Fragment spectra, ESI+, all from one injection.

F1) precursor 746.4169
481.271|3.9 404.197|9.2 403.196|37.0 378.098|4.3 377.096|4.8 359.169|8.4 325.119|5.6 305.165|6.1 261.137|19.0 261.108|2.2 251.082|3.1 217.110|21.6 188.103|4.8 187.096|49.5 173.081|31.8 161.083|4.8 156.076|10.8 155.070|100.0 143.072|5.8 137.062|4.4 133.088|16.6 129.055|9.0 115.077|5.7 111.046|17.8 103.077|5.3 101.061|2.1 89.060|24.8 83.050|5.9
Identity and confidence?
Composition C33H64NO17+; not identified further. Likely class: Carboxylic acids and derivatives. Retention time: 4.3 min.
Fragment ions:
  83.050 C5H7O+
  89.060 C4H9O2+
  111.046 C6H7O2+
  129.055 C6H9O3+
  173.081 C8H13O4+
  187.096 C9H15O4+
  217.110 C13H15NO2+•
  261.137 C15H19NO3+•
  359.169 C17H27O8+
  378.098 C21H16NO6+
  403.196 C19H31O9+

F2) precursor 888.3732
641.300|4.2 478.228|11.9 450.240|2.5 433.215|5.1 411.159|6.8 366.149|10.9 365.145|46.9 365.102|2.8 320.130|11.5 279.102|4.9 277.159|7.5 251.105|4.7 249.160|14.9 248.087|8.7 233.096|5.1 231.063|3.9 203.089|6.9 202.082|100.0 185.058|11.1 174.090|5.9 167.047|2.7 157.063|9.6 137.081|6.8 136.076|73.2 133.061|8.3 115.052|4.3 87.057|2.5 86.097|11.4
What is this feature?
Unknown. Retention time: 2.2 min.

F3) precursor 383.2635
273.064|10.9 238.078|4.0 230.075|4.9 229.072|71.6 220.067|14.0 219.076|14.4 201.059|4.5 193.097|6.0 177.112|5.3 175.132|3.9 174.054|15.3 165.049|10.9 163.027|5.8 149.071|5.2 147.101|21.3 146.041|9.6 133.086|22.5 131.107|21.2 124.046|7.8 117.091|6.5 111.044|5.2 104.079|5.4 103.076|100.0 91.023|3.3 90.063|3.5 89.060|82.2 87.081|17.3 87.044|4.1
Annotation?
Likely formula C18H38O8 ([M+H]+, ion C18H39O8+). Likely class: Organooxygen compounds. Retention time: 3.5 min.
Fragment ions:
  87.044 C4H7O2+
  87.081 C5H11O+
  89.060 C4H9O2+
  103.076 C5H11O2+
  111.044 C6H7O2+
  117.091 C6H13O2+
  131.107 C7H15O2+
  147.101 C7H15O3+
  177.112 C8H17O4+
Ranked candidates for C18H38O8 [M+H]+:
  CCCOCCOCCOCCOCCOCCOCCOCCOC 0.51
  COCCOCCOCCOCCOCCOCCOCCOC(C)C 0.13
  other 0.36

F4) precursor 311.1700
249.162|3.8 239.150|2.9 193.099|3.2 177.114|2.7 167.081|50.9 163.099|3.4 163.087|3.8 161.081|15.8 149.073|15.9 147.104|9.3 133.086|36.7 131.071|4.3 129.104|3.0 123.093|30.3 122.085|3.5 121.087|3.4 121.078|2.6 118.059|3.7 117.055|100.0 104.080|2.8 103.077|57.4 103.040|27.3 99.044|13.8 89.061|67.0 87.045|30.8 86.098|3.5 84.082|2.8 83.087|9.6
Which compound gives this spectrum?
Best ion formula, uncertain: C13H27O8+. Retention time: 2.1 min.
Fragment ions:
  83.087 C6H11+
  87.045 C4H7O2+
  89.061 C4H9O2+
  99.044 C5H7O2+
  103.040 C4H7O3+
  103.077 C5H11O2+
  117.055 C5H9O3+ (C8H18O5 lost)
  131.071 C6H11O3+ (C7H16O5 lost)
  161.081 C7H13O4+ (C6H14O4 lost)

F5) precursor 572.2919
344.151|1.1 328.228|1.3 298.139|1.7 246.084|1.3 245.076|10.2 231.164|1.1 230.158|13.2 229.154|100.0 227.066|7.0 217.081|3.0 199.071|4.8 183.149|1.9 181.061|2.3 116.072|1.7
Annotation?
Composition C25H42N5O10+; not identified further. Retention time: 2.4 min.
Fragment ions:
  199.071 C8H11N2O4+
  227.066 C9H11N2O5+
  229.154 C11H21N2O3+
  245.076 C9H13N2O6+

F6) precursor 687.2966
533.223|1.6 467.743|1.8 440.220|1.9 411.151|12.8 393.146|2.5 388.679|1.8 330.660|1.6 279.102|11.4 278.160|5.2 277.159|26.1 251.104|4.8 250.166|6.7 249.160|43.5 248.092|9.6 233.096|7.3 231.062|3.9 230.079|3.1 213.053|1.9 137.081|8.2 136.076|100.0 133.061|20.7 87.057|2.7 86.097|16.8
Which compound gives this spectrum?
Likely formula C32H42N6O11 ([M+H]+, ion C32H43N6O11+). Retention time: 2.1 min.
Fragment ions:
  86.097 C5H12N+
  133.061 C4H9N2O3+
  136.076 C8H10NO+
  233.096 C17H13O+
  248.092 C13H14NO4+
  249.160 C14H21N2O2+
  277.159 C20H21O+
  279.102 C18H15O3+
  411.151 C17H23N4O8+
Ranked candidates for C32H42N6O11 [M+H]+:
  CC(C)CC(NC(=O)C(N)Cc1ccc(O)cc1)C(=O)NC(Cc1ccc(O)cc1)C(=O)NC(CC(=O)O)C(=O)NC(CC(N)=O)C(=O)O 0.30
  CCC(C)C(NC(=O)C(N)Cc1ccc(O)cc1)C(=O)NC(Cc1ccc(O)cc1)C(=O)NC(CC(=O)O)C(=O)NC(CC(N)=O)C(=O)O (in silico) 0.05
  other 0.65

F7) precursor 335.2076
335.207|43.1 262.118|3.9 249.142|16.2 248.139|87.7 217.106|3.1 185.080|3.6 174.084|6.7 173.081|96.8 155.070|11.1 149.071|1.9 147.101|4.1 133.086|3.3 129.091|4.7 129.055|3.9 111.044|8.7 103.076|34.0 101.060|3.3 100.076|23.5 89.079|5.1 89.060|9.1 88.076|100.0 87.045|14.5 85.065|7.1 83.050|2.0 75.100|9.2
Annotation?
Likely formula C17H26N4O3 ([M+H]+, ion C17H27N4O3+). Likely class: Benzene and substituted derivatives. Retention time: 3.1 min.
Fragment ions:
  85.065 C5H9O+
  87.045 C4H7O2+
  88.076 C4H10NO+
  100.076 C5H10NO+
  103.076 C5H11O2+
  111.044 C6H7O2+
  129.091 C7H13O2+
  147.101 C7H15O3+ (C10H12N4 lost)
  248.139 C13H18N3O2+ (C4H9NO lost)
  335.207 C17H27N4O3+ (precursor)

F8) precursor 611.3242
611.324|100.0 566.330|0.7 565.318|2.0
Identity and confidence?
Likely formula C26H52O14 ([M+Na]+, ion C26H52NaO14+). Likely class: Carboxylic acids and derivatives. This ion alone may not settle the call. Retention time: 3.2 min.
Fragment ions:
  565.318 C25H50NaO12+ (CH2O2 lost)
  611.324 C26H52NaO14+ (precursor)

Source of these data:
Organism or sample type: Homo sapiens
MS platform: Q Exactive
Study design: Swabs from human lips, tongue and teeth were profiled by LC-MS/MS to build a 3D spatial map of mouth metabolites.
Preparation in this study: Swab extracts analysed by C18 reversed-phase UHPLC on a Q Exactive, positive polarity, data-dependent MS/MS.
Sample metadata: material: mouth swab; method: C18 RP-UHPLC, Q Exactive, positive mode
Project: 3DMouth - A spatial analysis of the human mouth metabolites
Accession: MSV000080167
